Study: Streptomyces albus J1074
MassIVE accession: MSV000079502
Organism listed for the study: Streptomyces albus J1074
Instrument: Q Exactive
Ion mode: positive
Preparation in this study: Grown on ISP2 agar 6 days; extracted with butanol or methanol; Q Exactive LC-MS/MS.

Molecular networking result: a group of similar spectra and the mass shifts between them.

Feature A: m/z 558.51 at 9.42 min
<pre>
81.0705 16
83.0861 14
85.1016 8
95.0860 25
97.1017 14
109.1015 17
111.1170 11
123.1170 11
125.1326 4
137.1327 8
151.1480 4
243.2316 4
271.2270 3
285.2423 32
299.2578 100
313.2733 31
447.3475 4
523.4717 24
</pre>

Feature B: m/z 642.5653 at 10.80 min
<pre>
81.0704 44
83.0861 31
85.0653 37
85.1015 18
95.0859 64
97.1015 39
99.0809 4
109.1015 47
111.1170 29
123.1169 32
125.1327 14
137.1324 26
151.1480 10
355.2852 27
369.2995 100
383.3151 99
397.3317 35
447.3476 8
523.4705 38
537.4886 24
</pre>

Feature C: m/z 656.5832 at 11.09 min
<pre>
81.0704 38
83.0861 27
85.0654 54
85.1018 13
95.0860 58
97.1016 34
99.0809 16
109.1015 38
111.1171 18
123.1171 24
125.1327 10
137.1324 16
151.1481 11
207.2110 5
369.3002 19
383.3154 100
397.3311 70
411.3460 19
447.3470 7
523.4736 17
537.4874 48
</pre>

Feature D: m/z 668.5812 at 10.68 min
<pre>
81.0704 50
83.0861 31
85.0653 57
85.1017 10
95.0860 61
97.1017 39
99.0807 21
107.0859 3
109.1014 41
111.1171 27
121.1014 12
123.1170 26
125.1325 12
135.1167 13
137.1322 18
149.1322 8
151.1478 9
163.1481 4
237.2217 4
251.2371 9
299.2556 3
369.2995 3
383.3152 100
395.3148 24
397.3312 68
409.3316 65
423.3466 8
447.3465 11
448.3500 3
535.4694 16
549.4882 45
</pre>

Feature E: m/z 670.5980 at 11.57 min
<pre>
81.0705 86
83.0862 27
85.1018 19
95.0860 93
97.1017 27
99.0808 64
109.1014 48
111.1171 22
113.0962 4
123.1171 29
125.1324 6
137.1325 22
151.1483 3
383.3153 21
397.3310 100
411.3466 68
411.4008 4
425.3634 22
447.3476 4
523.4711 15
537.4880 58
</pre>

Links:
E = C +CH2 (14.0148)
E = B +C2H4 (28.0327)
D = C +C (11.9980)
B = A +C5H8O (84.0553)

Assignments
E: Level 3: TG 37:0 | C40H76O6 | [M+NH4]+.
C: Lipid: TG 36:0 (C39H74O6, [M+NH4]+).
B: triacylglycerol; TG 35:0; C38H72O6; [M+NH4]+.
D: Ion formula probably C40H78NO6+.
A: [M+NH4]+ of DG 15:0_15:0, C33H64O5 (rule-based lipid annotation).
